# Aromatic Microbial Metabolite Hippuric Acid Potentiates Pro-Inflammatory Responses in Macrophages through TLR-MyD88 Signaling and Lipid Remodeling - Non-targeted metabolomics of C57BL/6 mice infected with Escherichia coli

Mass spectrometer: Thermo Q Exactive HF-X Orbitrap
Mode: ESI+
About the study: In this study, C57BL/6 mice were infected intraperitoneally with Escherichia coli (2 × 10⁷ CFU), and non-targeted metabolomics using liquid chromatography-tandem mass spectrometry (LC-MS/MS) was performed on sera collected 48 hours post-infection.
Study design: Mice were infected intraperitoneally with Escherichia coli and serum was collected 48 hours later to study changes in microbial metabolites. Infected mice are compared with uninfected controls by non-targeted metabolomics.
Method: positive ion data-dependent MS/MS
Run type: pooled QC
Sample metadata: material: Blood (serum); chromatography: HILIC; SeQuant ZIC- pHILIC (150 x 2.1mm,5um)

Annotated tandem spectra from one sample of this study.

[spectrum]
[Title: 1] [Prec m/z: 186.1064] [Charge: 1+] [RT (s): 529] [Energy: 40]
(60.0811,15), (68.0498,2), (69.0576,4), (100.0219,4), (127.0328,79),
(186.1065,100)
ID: Ion formula C8H16N3S+; adduct and structure open. May be an in-source fragment.
Peak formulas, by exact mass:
  m/z 186.1065 precursor
  m/z 127.0328 C5H7N2S+ loss of C3H9N
  m/z 100.0219 C4H6NS+ loss of C4H10N2
  m/z 60.0811 C3H10N+ loss of C5H6N2S

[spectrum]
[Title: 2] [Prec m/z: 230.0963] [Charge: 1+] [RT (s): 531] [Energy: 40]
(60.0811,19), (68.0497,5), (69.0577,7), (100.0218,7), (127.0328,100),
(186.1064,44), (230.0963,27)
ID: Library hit: Ergothioneine; C9H15N3O2S; [M+H]+; C[N+](C)(C)C(Cc1c[nH]c(=S)[nH]1)C(=O)[O-]. Class: Organic acids and derivatives > Carboxylic acids and derivatives.
Peak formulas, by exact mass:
  m/z 230.0963 precursor
  m/z 186.1064 C8H16N3S+ loss of CO2
  m/z 127.0328 C5H7N2S+ loss of C4H9NO2
  m/z 100.0218 C4H6NS+ loss of C5H10N2O2
  m/z 68.0497 C4H6N+ loss of C5H10N2O2S
  m/z 60.0811 C3H10N+ protonated trimethylamine

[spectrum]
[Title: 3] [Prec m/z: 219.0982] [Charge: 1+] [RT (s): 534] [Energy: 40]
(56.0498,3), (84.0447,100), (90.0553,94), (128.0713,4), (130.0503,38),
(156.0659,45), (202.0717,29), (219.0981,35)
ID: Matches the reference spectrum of Gamma-Glutamylalanine. Formula C8H14N2O5, ion [M+H]+, structure CC(NC(=O)CCC(N)C(=O)O)C(=O)O. (Organic acids and derivatives > Carboxylic acids and derivatives).
Peak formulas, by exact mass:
  m/z 219.0981 precursor
  m/z 202.0717 C8H12NO5+ loss of NH3
  m/z 156.0659 C7H10NO3+ loss of CH5NO2
  m/z 130.0503 C5H8NO3+ loss of C3H7NO2
  m/z 128.0713 C6H10NO2+ loss of C2H5NO3
  m/z 90.0553 C3H8NO2+ loss of C5H7NO3
  m/z 84.0447 C4H6NO+ loss of C4H9NO4
  m/z 56.0498 C3H6N+ loss of C5H9NO5

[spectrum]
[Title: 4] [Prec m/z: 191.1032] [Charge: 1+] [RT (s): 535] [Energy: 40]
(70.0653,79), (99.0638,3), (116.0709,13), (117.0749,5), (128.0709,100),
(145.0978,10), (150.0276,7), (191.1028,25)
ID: Likely formula C7H14N2O4 ([M+H]+, ion C7H15N2O4+).
Peak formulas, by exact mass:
  m/z 191.1028 precursor
  m/z 145.0978 C6H13N2O2+ loss of CH2O2
  m/z 128.0709 C6H10NO2+ loss of CH5NO2
  m/z 116.0709 C5H10NO2+ loss of C2H5NO2
  m/z 70.0653 C4H8N+ loss of C3H7NO4
Structure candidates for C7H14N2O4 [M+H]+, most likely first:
  NC(CCCNC(=O)CO)C(=O)O (in silico), p=17%
  2-amino-5-(carboxymethylamino)pentanoic acid, NC(CCCNCC(=O)O)C(=O)O, p=6%
  other, p=77%

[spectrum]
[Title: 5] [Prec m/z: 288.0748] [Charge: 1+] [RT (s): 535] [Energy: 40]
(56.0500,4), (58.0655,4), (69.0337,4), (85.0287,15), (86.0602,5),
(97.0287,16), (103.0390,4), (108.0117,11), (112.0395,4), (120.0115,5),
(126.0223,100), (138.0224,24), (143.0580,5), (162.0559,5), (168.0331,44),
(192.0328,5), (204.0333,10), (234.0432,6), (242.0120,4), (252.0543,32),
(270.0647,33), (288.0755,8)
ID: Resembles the [M+H]+ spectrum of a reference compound (O=S(=O)(O)CCNCC(O)C(O)C(O)CO, m/z 260.0798); the precursor differs by +CO. Ion C8H18NO8S+, neutral C8H17NO8S. The formula is firmer than the structure.
Peak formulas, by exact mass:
  m/z 288.0755 precursor
  m/z 270.0647 C8H16NO7S+ loss of H2O
  m/z 252.0543 C8H14NO6S+ loss of 2 H2O
  m/z 234.0432 C8H12NO5S+ loss of 3 H2O
  m/z 204.0333 C7H10NO4S+ loss of CH8O4
  m/z 192.0328 C6H10NO4S+ loss of C2H8O4
  m/z 168.0331 C4H10NO4S+ loss of C4H8O4
  m/z 138.0224 C3H8NO3S+ loss of C5H10O5
  m/z 126.0223 C2H8NO3S+ loss of C6H10O5
  m/z 120.0115 C3H6NO2S+ loss of C5H12O6
  m/z 108.0117 C2H6NO2S+ loss of C6H12O6
  m/z 97.0287 C5H5O2+ loss of C3H13NO6S
  m/z 69.0337 C4H5O+

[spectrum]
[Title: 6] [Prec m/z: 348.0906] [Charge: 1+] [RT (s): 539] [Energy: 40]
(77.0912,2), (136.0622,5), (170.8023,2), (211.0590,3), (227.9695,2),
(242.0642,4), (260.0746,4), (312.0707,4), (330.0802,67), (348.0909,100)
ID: Likely formula C11H19NO10 ([M+Na]+, ion C11H19NNaO10+).
Peak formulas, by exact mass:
  m/z 348.0909 precursor
  m/z 330.0802 C11H17NNaO9+ loss of H2O
  m/z 260.0746 C8H15NNaO7+ loss of C3H4O3
  m/z 242.0642 C8H13NNaO6+ loss of C3H6O4
  m/z 211.0590 C8H12NaO5+ loss of C3H7NO5
Structure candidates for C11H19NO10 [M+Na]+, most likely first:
  N-Glycolylneuraminic acid, O=C(CO)NC1C(O)CC(O)(C(=O)O)OC1C(O)C(O)CO, p=26%
  CC(=O)[NH+]([O-])C1C(O)CC(O)(C(=O)O)OC1C(O)C(O)CO, p=7%
  CC(=O)OCC(NCC(O)C(O)C(O)C(O)C(=O)O)C(=O)O, p=3%
  other, p=64%

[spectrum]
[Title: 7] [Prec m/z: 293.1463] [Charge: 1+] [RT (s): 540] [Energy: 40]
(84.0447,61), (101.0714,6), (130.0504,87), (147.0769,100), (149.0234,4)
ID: Ion formula C10H21N4O6+; adduct and structure open. Likely class: Carboxylic acids and derivatives.
Peak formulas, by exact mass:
  m/z 147.0769 C5H11N2O3+ loss of C5H10N2O3
  m/z 130.0504 C5H8NO3+ loss of C5H13N3O3
  m/z 101.0714 C4H9N2O+ loss of C6H12N2O5
  m/z 84.0447 C4H6NO+

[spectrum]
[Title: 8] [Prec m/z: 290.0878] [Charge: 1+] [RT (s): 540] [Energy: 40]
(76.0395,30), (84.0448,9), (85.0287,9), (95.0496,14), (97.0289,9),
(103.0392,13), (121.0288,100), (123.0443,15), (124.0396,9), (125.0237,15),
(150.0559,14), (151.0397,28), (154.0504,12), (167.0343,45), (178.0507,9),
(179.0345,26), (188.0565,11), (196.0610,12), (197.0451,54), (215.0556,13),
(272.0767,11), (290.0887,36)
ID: Level 3: related to the [M+H-2H2O]+ ion of N-acetylneuraminate, CC(=O)NC1C(O)CC(O)(C(=O)O)OC1C(O)C(O)CO, with +O (+15.9949 Da). That gives C11H16NO8+. Reads as an extra oxygen (hydroxylated or oxidized form). The formula is firmer than the structure.
Peak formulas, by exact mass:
  m/z 290.0887 precursor
  m/z 215.0556 C9H11O6+ loss of C2H5NO2
  m/z 197.0451 C9H9O5+ loss of C2H7NO3
  m/z 196.0610 C9H10NO4+ loss of C2H6O4
  m/z 188.0565 C7H10NO5+ loss of C4H6O3
  m/z 179.0345 C9H7O4+ loss of C2H9NO4
  m/z 178.0507 C9H8NO3+ loss of C2H8O5
  m/z 167.0343 C8H7O4+ loss of C3H9NO4
  m/z 154.0504 C7H8NO3+ loss of C4H8O5
  m/z 151.0397 C8H7O3+ loss of C3H9NO5
  m/z 150.0559 C8H8NO2+ loss of C3H8O6
  m/z 125.0237 C6H5O3+ loss of C5H11NO5
  m/z 124.0396 C6H6NO2+ loss of C5H10O6
  m/z 123.0443 C7H7O2+ loss of C4H9NO6
  m/z 121.0288 C7H5O2+ loss of C4H11NO6
  m/z 103.0392 C4H7O3+ loss of C7H9NO5
  m/z 97.0289 C5H5O2+ loss of C6H11NO6
  m/z 95.0496 C6H7O+ loss of C5H9NO7
  m/z 85.0287 C4H5O2+
  m/z 84.0448 C4H6NO+
  m/z 76.0395 C2H6NO2+

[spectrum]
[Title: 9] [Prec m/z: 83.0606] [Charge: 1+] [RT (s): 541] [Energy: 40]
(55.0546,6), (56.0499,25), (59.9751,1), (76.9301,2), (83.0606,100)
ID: Ion formula C4H7N2+; adduct and structure open. May be an in-source fragment.
Peak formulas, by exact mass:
  m/z 83.0606 precursor
  m/z 56.0499 C3H6N+ loss of HCN

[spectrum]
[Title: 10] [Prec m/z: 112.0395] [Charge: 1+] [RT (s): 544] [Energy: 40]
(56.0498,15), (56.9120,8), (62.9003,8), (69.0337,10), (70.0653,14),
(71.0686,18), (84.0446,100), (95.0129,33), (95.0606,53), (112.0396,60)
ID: Ion formula C5H6NO2+; adduct and structure open.
Peak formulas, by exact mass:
  m/z 112.0396 precursor
  m/z 95.0129 C5H3O2+ loss of NH3
  m/z 84.0446 C4H6NO+ loss of CO
  m/z 69.0337 C4H5O+ loss of HNCO
  m/z 56.0498 C3H6N+ loss of C2O2

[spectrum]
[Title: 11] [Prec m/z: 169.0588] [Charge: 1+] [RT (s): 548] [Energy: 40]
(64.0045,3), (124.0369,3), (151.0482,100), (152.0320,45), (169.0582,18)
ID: Glutamine, NC(=O)CCC(N)C(=O)O; C5H10N2O3, [M+Na]+. No standard was run. Likely class: Carboxylic acids and derivatives.
Peak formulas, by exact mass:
  m/z 169.0582 precursor
  m/z 152.0320 C5H7NNaO3+ loss of NH3
  m/z 151.0482 C5H8N2NaO2+ loss of H2O
Structure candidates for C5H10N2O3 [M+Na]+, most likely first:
  Glutamine, NC(=O)CCC(N)C(=O)O, p=94%
  other, p=6%

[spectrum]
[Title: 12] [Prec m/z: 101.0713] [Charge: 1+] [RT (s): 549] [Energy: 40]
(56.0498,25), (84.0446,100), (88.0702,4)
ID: Ion formula C4H9N2O+; adduct and structure open.
Peak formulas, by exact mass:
  m/z 84.0446 C4H6NO+ loss of NH3
  m/z 56.0498 C3H6N+ loss of CH3NO

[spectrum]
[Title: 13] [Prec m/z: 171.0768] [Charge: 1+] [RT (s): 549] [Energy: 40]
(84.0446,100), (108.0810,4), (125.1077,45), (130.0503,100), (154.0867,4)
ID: Ion formula C7H11N2O3+; adduct and structure open.
Peak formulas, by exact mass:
  m/z 130.0503 C5H8NO3+ loss of C2H3N
  m/z 84.0446 C4H6NO+ loss of C3H5NO2

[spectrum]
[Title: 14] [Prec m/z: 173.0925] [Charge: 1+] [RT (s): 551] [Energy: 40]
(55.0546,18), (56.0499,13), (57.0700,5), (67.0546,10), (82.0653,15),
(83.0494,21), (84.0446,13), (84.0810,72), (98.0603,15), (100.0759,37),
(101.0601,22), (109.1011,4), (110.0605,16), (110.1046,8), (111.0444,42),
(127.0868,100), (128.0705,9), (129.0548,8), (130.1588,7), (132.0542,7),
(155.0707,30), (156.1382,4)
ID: Ion formula C7H13N2O3+; adduct and structure open. Likely class: Carboxylic acids and derivatives.
Peak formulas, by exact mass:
  m/z 129.0548 C6H9O3+ loss of CH4N2
  m/z 128.0705 C6H10NO2+ loss of CH3NO
  m/z 127.0868 C6H11N2O+ loss of CH2O2
  m/z 111.0444 C6H7O2+ loss of CH6N2O
  m/z 110.0605 C6H8NO+ loss of CH5NO2
  m/z 101.0601 C5H9O2+ loss of C2H4N2O
  m/z 100.0759 C5H10NO+ loss of C2H3NO2
  m/z 98.0603 C5H8NO+ loss of C2H5NO2
  m/z 84.0810 C5H10N+ loss of C2H3NO3
  m/z 84.0446 C4H6NO+ loss of C3H7NO2
  m/z 83.0494 C5H7O+ loss of C2H6N2O2
  m/z 82.0653 C5H8N+ loss of C2H5NO3
  m/z 67.0546 C5H7+ loss of C2H6N2O3
  m/z 57.0700 C4H9+ loss of C3H4N2O3
  m/z 56.0499 C3H6N+ loss of C4H7NO3
  m/z 55.0546 C4H7+ loss of C3H6N2O3

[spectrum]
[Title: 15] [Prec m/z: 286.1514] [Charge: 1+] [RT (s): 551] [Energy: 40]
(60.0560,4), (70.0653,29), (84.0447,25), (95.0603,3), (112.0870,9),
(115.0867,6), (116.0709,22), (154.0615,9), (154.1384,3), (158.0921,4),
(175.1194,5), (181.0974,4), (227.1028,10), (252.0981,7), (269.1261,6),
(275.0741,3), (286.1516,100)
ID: Likely formula C11H19N5O4 ([M+H]+, ion C11H20N5O4+).
Peak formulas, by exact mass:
  m/z 286.1516 precursor
  m/z 269.1261 C11H17N4O4+ loss of NH3
  m/z 227.1028 C10H15N2O4+ loss of CH5N3
  m/z 181.0974 C9H13N2O2+ loss of C2H7N3O2
  m/z 175.1194 C6H15N4O2+ loss of C5H5NO2
  m/z 158.0921 C6H12N3O2+ loss of C5H8N2O2
  m/z 154.0615 C6H8N3O2+ loss of C5H12N2O2
  m/z 116.0709 C5H10NO2+ loss of C6H10N4O2
  m/z 115.0867 C5H11N2O+ loss of C6H9N3O3
  m/z 112.0870 C5H10N3+ loss of C6H10N2O4
  m/z 95.0603 C5H7N2+ loss of C6H13N3O4
  m/z 84.0447 C4H6NO+
  m/z 70.0653 C4H8N+
Structure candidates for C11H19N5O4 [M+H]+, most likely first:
  NC(N)=NCCCC(NC(=O)C1CCC(=O)N1)C(=O)O, p=17%
  other, p=83%

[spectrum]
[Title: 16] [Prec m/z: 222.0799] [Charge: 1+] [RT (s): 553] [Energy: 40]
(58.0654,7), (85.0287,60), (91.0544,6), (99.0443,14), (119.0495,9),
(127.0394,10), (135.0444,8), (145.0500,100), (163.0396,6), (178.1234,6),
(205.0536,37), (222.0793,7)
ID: C8H16NO4S+ fits the precursor and fragments; [M+H]+ of C8H15NO4S. Structure not assigned.
Peak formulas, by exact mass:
  m/z 222.0793 precursor
  m/z 205.0536 C8H13O4S+ loss of NH3
  m/z 145.0500 C6H9O4+ loss of C2H7NS
  m/z 135.0444 C8H7O2+ loss of H9NO2S
  m/z 127.0394 C6H7O3+ loss of C2H9NOS
  m/z 119.0495 C8H7O+ loss of H9NO3S
  m/z 99.0443 C5H7O2+ loss of C3H9NO2S
  m/z 91.0544 C7H7+ loss of CH9NO4S
  m/z 85.0287 C4H5O2+ loss of C4H11NO2S
  m/z 58.0654 C3H8N+ loss of C5H8O4S

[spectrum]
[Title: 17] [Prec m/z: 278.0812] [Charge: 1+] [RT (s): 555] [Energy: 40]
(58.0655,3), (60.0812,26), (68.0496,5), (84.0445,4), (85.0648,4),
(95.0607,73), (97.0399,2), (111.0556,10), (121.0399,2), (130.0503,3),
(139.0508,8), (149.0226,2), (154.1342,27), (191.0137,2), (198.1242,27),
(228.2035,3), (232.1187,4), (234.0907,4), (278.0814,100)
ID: Likely formula C9H16N3O5S ([M]+, ion C9H16N3O5S+).
Peak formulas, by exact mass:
  m/z 278.0814 precursor
  m/z 234.0907 C8H16N3O3S+ loss of CO2
  m/z 198.1242 C9H16N3O2+ loss of SO3
  m/z 154.1342 C8H16N3+ loss of CO5S
  m/z 139.0508 C6H7N2O2+ loss of C3H9NO3S
  m/z 130.0503 C5H8NO3+ loss of C4H8N2O2S
  m/z 111.0556 C5H7N2O+ loss of C4H9NO4S
  m/z 95.0607 C5H7N2+ loss of C4H9NO5S
  m/z 85.0648 C5H9O+ loss of C4H7N3O4S
  m/z 84.0445 C4H6NO+ loss of C5H10N2O4S
  m/z 68.0496 C4H6N+
  m/z 60.0812 C3H10N+
Structure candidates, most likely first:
  C[N+](C)(C)C(Cc1cnc(S(=O)(=O)O)[nH]1)C(=O)[O-] as [M]+, p=15%
  C[N+](C)(C)C(Cc1cn(S(=O)(=O)O)cn1)C(=O)O as [M]+ (in silico), p=9%
  other, p=76%

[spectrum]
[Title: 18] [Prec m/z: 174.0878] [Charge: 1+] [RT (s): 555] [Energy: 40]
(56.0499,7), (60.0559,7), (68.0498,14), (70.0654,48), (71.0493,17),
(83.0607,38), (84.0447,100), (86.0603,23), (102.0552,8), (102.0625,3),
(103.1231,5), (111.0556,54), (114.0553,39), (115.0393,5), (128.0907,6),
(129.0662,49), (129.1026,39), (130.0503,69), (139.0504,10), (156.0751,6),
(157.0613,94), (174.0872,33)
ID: Ion formula C6H12N3O3+; adduct and structure open.
Peak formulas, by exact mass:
  m/z 174.0872 precursor
  m/z 157.0613 C6H9N2O3+ loss of NH3
  m/z 139.0504 C6H7N2O2+ loss of H2O + NH3
  m/z 130.0503 C5H8NO3+ loss of CH4N2
  m/z 129.0662 C5H9N2O2+ loss of CH3NO
  m/z 115.0393 C5H7O3+ loss of CH5N3
  m/z 114.0553 C5H8NO2+ loss of CH4N2O
  m/z 111.0556 C5H7N2O+ loss of CH5NO2
  m/z 102.0552 C4H8NO2+ loss of C2H4N2O
  m/z 86.0603 C4H8NO+ loss of C2H4N2O2
  m/z 84.0447 C4H6NO+ loss of C2H6N2O2
  m/z 83.0607 C4H7N2+ loss of C2H5NO3
  m/z 71.0493 C4H7O+ loss of C2H5N3O2
  m/z 70.0654 C4H8N+ loss of C2H4N2O3
  m/z 68.0498 C4H6N+ loss of C2H6N2O3
  m/z 56.0499 C3H6N+ loss of C3H6N2O3

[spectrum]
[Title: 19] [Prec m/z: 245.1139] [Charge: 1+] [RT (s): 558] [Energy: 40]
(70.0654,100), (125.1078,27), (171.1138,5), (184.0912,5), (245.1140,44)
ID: Best ion formula, uncertain: C10H17N2O5+.
Peak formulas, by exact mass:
  m/z 245.1140 precursor
  m/z 171.1138 C8H15N2O2+ loss of C2H2O3
  m/z 125.1078 C7H13N2+ loss of C3H4O5
  m/z 70.0654 C4H8N+ loss of C6H9NO5
Structure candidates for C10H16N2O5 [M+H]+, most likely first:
  Prolylglutamic acid, O=C(O)CCC(NC(=O)C1CCCN1)C(=O)O, p=46%
  other, p=54%

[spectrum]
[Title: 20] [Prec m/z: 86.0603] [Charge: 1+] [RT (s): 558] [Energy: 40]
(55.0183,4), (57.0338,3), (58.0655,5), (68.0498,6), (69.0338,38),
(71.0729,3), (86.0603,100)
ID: Ion formula C4H8NO+; adduct and structure open.
Peak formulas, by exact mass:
  m/z 86.0603 precursor
  m/z 69.0338 C4H5O+ loss of NH3
  m/z 68.0498 C4H6N+ loss of H2O
  m/z 58.0655 C3H8N+ loss of CO
  m/z 57.0338 C3H5O+ loss of CH3N
  m/z 55.0183 C3H3O+ loss of CH5N

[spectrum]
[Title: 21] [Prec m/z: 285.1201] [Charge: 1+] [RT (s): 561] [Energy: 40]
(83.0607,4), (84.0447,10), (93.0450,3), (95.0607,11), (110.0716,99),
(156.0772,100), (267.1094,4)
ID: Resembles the [M+H]+ spectrum of Ser-His (NC(CO)C(=O)NC(Cc1cnc[nH]1)C(=O)O, m/z 243.1088); the precursor differs by +C2H2O. Formula C11H16N4O5, [M+H]+. The link is tentative.
Peak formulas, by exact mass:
  m/z 267.1094 C11H15N4O4+ loss of H2O
  m/z 156.0772 C6H10N3O2+ loss of C5H7NO3
  m/z 110.0716 C5H8N3+ loss of C6H9NO5
  m/z 95.0607 C5H7N2+ loss of C6H10N2O5
  m/z 93.0450 C5H5N2+ loss of C6H12N2O5
  m/z 84.0447 C4H6NO+
  m/z 83.0607 C4H7N2+

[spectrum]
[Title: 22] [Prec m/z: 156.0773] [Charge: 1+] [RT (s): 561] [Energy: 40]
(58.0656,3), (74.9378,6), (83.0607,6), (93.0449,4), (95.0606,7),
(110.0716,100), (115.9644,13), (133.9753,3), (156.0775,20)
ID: Level 2: histidine | C6H9N3O2 | [M+H]+ | NC(Cc1cnc[nH]1)C(=O)O. (Organic acids and derivatives > Carboxylic acids and derivatives) Possibly an in-source product of 21.
Peak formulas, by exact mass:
  m/z 156.0775 precursor
  m/z 110.0716 C5H8N3+ histidine immonium
  m/z 95.0606 C5H7N2+ loss of CH3NO2
  m/z 93.0449 C5H5N2+ loss of CH5NO2
  m/z 83.0607 C4H7N2+ from *Cc1cnc[nH]1

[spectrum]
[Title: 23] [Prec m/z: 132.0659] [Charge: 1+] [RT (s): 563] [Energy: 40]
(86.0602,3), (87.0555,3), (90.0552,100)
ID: Likely formula C5H9NO3 ([M+H]+, ion C5H10NO3+). Likely class: Carboxylic acids and derivatives.
Peak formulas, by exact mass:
  m/z 90.0552 C3H8NO2+ loss of C2H2O
Structure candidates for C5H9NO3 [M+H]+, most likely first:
  N-acetylalanine, CC(=O)NC(C)C(=O)O, p=18%
  other, p=82%

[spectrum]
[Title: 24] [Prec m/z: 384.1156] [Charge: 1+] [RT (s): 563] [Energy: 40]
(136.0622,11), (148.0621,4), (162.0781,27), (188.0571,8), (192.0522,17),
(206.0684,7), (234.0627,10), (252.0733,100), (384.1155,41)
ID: [M+H]+ of S-N6-succinyladenosine (C14H17N5O8); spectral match. O=C(O)CC(Nc1ncnc2c1ncn2C1OC(CO)C(O)C1O)C(=O)O. Class: Purine nucleosides.
Peak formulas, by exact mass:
  m/z 384.1155 precursor
  m/z 252.0733 C9H10N5O4+ from *n1cnc2c(NC(CC(=O)O)C(=O)O)ncnc21
  m/z 234.0627 C9H8N5O3+ loss of C5H10O5
  m/z 206.0684 C8H8N5O2+ loss of C6H10O6
  m/z 192.0522 C7H6N5O2+ loss of C7H12O6
  m/z 188.0571 C8H6N5O+ loss of C6H12O7
  m/z 162.0781 C7H8N5+
  m/z 148.0621 C6H6N5+
  m/z 136.0622 C5H6N5+ protonated adenine

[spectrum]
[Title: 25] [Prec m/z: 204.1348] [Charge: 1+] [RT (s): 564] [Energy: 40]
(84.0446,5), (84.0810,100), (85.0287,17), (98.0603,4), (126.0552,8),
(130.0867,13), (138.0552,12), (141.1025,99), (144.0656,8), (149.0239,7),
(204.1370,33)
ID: Likely formula C8H17N3O3 ([M+H]+, ion C8H18N3O3+). Likely class: Carboxylic acids and derivatives.
Peak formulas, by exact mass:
  m/z 204.1370 precursor
  m/z 144.0656 C6H10NO3+ loss of C2H8N2
  m/z 141.1025 C7H13N2O+ loss of CH5NO2
  m/z 130.0867 C6H12NO2+ loss of C2H6N2O
  m/z 126.0552 C6H8NO2+ loss of C2H10N2O
  m/z 85.0287 C4H5O2+ loss of C4H13N3O
  m/z 84.0810 C5H10N+ loss of C3H8N2O3
  m/z 84.0446 C4H6NO+ loss of C4H12N2O2
Structure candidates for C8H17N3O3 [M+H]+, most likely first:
  N(6)-glycyl-lysine, NCC(=O)NCCCCC(N)C(=O)O, p=51%
  other, p=49%
